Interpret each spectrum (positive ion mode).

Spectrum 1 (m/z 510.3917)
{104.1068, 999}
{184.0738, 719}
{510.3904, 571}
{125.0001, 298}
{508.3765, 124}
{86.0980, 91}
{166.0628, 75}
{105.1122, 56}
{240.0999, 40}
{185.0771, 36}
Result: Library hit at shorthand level: LPC O-18:0 | C26H56NO6P | [M+H]+. Belongs to ether lysophosphatidylcholine. It comes off at 473 s.
Peak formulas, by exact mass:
- m/z 510.3904 C26H57NO6P+ precursor
- m/z 184.0738 C5H15NO4P+
- m/z 166.0628 C5H13NO3P+
- m/z 125.0001 C2H6O4P+
- m/z 104.1068 C5H14NO+

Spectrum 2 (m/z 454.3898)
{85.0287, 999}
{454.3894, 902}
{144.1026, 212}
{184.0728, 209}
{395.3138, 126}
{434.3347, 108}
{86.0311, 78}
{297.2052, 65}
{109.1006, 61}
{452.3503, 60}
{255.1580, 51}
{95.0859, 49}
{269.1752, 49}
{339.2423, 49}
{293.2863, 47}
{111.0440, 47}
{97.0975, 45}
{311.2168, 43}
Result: acylcarnitine; CAR 20:1; C27H51NO4; [M+H]+. It comes off at 501 s.
Peak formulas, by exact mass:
- m/z 454.3894 C27H52NO4+ precursor
- m/z 297.2052 C17H29O4+ (loss of C10H23N)
- m/z 269.1752 C15H25O4+ (loss of C12H27N)
- m/z 184.0728 C9H12O4+•
- m/z 144.1026 C7H14NO2+
- m/z 111.0440 C6H7O2+
- m/z 109.1006 C8H13+
- m/z 95.0859 C7H11+
- m/z 85.0287 C4H5O2+

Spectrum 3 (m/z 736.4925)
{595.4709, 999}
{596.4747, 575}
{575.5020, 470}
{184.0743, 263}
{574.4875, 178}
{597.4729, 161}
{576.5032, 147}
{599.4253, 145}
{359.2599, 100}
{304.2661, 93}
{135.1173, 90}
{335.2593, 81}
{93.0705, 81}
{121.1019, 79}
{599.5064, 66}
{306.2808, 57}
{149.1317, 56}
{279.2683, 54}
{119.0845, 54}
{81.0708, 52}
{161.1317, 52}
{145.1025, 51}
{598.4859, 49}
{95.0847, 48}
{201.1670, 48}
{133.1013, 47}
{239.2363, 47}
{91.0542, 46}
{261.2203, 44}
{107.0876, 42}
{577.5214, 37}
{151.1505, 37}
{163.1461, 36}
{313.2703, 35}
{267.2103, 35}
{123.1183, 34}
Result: Ion formula C41H71NO8P+; adduct and structure open. Likely class: Glycerophospholipids. It comes off at 586 s.
Peak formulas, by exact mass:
- m/z 595.4709 C39H63O4+ (loss of C2H8NO4P)
- m/z 575.5020 C37H67O4+ (loss of C4H4NO4P)
- m/z 359.2599 C26H33N+•
- m/z 279.2683 C19H35O+
- m/z 261.2203 C18H29O+
- m/z 239.2363 C16H31O+
- m/z 184.0743 C5H15NO4P+
- m/z 161.1317 C12H17+
- m/z 149.1317 C11H17+
- m/z 135.1173 C10H15+
- m/z 133.1013 C10H13+
- m/z 121.1019 C9H13+
- m/z 95.0847 C7H11+
- m/z 93.0705 C7H9+
- m/z 91.0542 C7H7+
- m/z 81.0708 C6H9+

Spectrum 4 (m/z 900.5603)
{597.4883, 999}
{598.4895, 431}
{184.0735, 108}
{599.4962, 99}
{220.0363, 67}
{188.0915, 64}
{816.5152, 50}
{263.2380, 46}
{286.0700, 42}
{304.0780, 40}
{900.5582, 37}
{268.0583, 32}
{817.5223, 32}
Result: Likely formula C47H82NO13P ([M+H]+, ion C47H83NO13P+). Likely class: Glycerophospholipids. It comes off at 593 s.
Peak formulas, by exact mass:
- m/z 900.5582 C47H83NO13P+ precursor
- m/z 816.5152 C46H75NO9P+ (loss of CH8O4)
- m/z 597.4883 C39H65O4+
- m/z 286.0700 C15H12NO5+
- m/z 220.0363 C7H11NO5P+
- m/z 188.0915 C8H14NO4+
- m/z 184.0735 C5H15NO4P+

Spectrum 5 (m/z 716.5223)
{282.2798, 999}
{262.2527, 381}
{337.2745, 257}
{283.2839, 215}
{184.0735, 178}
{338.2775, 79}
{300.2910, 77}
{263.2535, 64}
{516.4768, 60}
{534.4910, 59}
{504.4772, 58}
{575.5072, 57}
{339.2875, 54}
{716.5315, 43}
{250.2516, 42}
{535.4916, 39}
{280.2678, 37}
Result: Ion formula C39H75NO8P+; adduct and structure open. Likely class: Glycerophospholipids. It comes off at 598 s.
Peak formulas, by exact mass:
- m/z 516.4768 C34H62NO2+
- m/z 504.4772 C33H62NO2+
- m/z 337.2745 C21H37O3+
- m/z 282.2798 C18H36NO+
- m/z 262.2527 C18H32N+
- m/z 184.0735 C5H15NO4P+

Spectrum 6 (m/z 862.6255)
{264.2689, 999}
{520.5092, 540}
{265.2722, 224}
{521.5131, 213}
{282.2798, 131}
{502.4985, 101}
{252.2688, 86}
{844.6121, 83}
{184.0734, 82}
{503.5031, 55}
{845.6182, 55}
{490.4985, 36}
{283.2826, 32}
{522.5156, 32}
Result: Lipid Hex2Cer 18:1;O2/16:0 (C46H87NO13, [M+H]+), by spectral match. Belongs to dihexosylceramide. It comes off at 609 s.
Peak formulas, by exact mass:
- m/z 844.6121 C46H86NO12+ (loss of H2O)
- m/z 520.5092 C34H66NO2+
- m/z 502.4985 C34H64NO+
- m/z 490.4985 C33H64NO+
- m/z 282.2798 C18H36NO+
- m/z 264.2689 C18H34N+
- m/z 252.2688 C17H34N+

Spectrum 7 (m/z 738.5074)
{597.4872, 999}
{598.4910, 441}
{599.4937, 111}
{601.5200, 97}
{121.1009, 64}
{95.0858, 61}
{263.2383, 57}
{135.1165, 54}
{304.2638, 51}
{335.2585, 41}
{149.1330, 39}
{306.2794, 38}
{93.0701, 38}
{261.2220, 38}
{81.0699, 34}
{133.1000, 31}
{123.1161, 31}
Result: PE 36:5, C41H72NO8P, [M+H]+; phosphatidylethanolamine by its class-specific fragments. It comes off at 612 s.
Peak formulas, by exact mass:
- m/z 601.5200 C39H69O4+ (loss of C2H4NO4P)
- m/z 597.4872 C39H65O4+ (loss of C2H8NO4P)
- m/z 335.2585 C21H35O3+
- m/z 304.2638 C20H34NO+
- m/z 135.1165 C10H15+
- m/z 121.1009 C9H13+
- m/z 95.0858 C7H11+

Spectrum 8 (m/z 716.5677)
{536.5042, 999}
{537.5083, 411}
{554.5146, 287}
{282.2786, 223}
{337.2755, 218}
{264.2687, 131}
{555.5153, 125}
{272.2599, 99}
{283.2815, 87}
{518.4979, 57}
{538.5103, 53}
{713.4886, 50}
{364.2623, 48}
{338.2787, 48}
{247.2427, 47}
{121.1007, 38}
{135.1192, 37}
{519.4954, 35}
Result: Likely formula C40H77NO9 ([M+H]+, ion C40H78NO9+). Likely class: Sphingolipids. It comes off at 614 s.
Peak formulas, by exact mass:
- m/z 554.5146 C34H68NO4+ (loss of C6H10O5)
- m/z 536.5042 C34H66NO3+ (loss of C6H12O6)
- m/z 364.2623 C25H34NO+
- m/z 337.2755 C24H35N+•
- m/z 282.2786 C18H36NO+
- m/z 264.2687 C18H34N+
- m/z 247.2427 C18H31+

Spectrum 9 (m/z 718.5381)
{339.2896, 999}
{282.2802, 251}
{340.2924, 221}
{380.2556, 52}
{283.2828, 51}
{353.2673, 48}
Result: Ion formula C39H77NO8P+; adduct and structure open. Likely class: Glycerophospholipids. It comes off at 623 s.
Peak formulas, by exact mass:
- m/z 380.2556 C18H39NO5P+
- m/z 353.2673 C21H37O4+
- m/z 339.2896 C21H39O3+
- m/z 282.2802 C18H36NO+

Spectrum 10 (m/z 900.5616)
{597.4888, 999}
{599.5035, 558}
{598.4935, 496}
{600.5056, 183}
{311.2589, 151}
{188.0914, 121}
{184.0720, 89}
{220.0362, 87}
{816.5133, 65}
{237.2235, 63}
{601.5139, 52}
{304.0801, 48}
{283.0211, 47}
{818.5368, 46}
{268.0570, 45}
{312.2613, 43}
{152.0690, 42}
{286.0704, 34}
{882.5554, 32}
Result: Likely formula C47H82NO13P ([M+H]+, ion C47H83NO13P+). Likely class: Glycerophospholipids. It comes off at 624 s.
Peak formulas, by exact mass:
- m/z 599.5035 C39H67O4+
- m/z 597.4888 C39H65O4+
- m/z 311.2589 C19H35O3+
- m/z 304.0801 C8H19NO9P+
- m/z 283.0211 C8H12O9P+
- m/z 268.0570 C8H15NO7P+
- m/z 220.0362 C7H11NO5P+
- m/z 188.0914 C8H14NO4+

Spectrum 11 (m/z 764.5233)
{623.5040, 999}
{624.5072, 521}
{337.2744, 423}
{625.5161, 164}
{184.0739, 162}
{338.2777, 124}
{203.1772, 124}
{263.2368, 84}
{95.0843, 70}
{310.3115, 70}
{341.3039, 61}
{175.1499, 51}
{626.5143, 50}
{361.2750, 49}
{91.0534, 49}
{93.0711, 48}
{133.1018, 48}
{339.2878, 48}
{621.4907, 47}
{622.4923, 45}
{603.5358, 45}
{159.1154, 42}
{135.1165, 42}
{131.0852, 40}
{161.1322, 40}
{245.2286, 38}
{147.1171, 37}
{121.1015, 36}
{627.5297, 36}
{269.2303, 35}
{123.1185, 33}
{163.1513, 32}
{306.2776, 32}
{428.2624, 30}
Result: Ion formula C43H75NO8P+; adduct and structure open. Likely class: Glycerophospholipids. It comes off at 636 s.
Peak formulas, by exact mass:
- m/z 623.5040 C41H67O4+ (loss of C2H8NO4P)
- m/z 603.5358 C39H71O4+ (loss of C4H4NO4P)
- m/z 361.2750 C23H37O3+
- m/z 341.3039 C21H41O3+
- m/z 337.2744 C21H37O3+
- m/z 310.3115 C20H40NO+
- m/z 263.2368 C18H31O+
- m/z 184.0739 C5H15NO4P+
- m/z 135.1165 C10H15+
- m/z 133.1018 C10H13+
- m/z 131.0852 C10H11+
- m/z 91.0534 C7H7+

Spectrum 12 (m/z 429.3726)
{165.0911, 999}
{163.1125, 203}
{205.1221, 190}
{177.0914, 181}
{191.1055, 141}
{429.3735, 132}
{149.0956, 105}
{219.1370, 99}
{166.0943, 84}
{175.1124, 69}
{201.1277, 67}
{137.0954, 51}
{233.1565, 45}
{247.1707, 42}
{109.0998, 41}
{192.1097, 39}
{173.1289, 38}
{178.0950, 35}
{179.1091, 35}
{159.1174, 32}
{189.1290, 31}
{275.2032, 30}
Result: Ion formula C29H49O2+; adduct and structure open. Likely class: Prenol lipids. It comes off at 640 s.
Structure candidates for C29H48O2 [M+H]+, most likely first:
- Cc1c(C)c2c(c(C)c1O)CCC(C)(C=CCC(C)CCCC(C)CCCC(C)C)O2, p=26%
- something else, p=74%
Peak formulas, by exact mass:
- m/z 429.3735 C29H49O2+ precursor
- m/z 219.1370 C14H19O2+
- m/z 205.1221 C13H17O2+
- m/z 201.1277 C14H17O+
- m/z 177.0914 C11H13O2+
- m/z 175.1124 C12H15O+
- m/z 165.0911 C10H13O2+
- m/z 163.1125 C11H15O+
- m/z 149.0956 C10H13O+
- m/z 137.0954 C9H13O+

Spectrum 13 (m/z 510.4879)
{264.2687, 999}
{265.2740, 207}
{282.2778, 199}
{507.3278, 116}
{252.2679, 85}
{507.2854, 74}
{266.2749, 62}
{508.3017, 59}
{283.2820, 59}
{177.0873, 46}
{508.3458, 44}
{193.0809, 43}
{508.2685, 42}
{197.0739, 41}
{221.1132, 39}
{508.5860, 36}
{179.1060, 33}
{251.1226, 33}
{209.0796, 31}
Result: ceramide; Cer 18:1;O2/14:0; C32H63NO3; [M+H]+. It comes off at 656 s.
Peak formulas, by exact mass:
- m/z 264.2687 C18H34N+
- m/z 252.2679 C17H34N+

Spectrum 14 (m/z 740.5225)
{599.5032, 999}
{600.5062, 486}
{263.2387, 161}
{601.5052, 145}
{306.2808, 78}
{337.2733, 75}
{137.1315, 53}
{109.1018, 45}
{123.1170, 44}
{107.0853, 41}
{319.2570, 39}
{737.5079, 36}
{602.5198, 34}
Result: Fragments are those of a phosphatidylethanolamine. Mass fits PE 36:4, C41H74NO8P, as [M+H]+. It comes off at 660 s.
Peak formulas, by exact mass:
- m/z 599.5032 C39H67O4+ (loss of C2H8NO4P)
- m/z 337.2733 C21H37O3+
- m/z 137.1315 C10H17+
- m/z 123.1170 C9H15+
- m/z 109.1018 C8H13+
- m/z 107.0853 C8H11+

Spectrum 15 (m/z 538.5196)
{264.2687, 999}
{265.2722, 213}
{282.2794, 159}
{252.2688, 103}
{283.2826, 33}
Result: ceramide; Cer 18:1;O2/16:0; C34H67NO3; [M+H]+. Double-bond positions are not determined. It comes off at 691 s.
Peak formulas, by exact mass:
- m/z 282.2794 C18H36NO+
- m/z 264.2687 C18H34N+
- m/z 252.2688 C17H34N+

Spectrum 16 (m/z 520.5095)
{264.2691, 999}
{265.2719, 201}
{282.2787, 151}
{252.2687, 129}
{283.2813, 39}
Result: ceramide; Cer 18:1;O2/16:0; C34H67NO3; [M+H-H2O]+. Double-bond positions are not determined. It comes off at 691 s.
Peak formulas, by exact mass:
- m/z 282.2787 C18H36NO+
- m/z 264.2691 C18H34N+
- m/z 252.2687 C17H34N+

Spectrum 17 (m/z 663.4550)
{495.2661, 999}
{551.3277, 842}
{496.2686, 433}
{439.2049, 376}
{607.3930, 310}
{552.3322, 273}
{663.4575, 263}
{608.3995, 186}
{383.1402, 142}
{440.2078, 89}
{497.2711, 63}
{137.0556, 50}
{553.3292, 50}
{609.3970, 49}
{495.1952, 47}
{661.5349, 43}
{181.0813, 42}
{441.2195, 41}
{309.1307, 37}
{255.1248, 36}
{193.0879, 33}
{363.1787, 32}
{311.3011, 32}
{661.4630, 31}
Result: C42H63O4P, seen as [M+H]+. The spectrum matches Tris(2,4-di-tert-butylphenyl)phosphate, CC(C)(C)c1ccc(OP(=O)(Oc2ccc(C(C)(C)C)cc2C(C)(C)C)Oc2ccc(C(C)(C)C)cc2C(C)(C)C)c(C(C)(C)C)c1 (MSI level 2). Class: Organic acids and derivatives > Organic phosphoric acids and derivatives. It comes off at 724 s.
Peak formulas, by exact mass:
- m/z 663.4575 C42H64O4P+ precursor
- m/z 608.3995 C38H57O4P+•
- m/z 607.3930 C38H56O4P+ (loss of C4H8)
- m/z 551.3277 C34H48O4P+ (loss of C8H16)
- m/z 495.2661 C30H40O4P+ (loss of C12H24)
- m/z 439.2049 C26H32O4P+
- m/z 383.1402 C22H24O4P+

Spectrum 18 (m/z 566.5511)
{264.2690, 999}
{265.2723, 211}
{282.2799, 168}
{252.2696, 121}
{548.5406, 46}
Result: Head-group and chain ions give ceramide: Cer 18:1;O2/18:0, C36H71NO3, [M+H]+. It comes off at 737 s.
Peak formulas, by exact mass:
- m/z 548.5406 C36H70NO2+ (loss of H2O)
- m/z 282.2799 C18H36NO+
- m/z 264.2690 C18H34N+

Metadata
Source given for the study: food metagenome
Acquired on: maXis
Study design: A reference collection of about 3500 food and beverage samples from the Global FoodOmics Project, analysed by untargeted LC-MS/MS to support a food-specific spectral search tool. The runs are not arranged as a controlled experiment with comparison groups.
Material: food and beverage
Extract: ethanol
Method: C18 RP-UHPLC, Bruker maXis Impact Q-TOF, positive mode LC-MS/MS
Data set: Global Foodomics dataset 3500
Keywords: food
Repository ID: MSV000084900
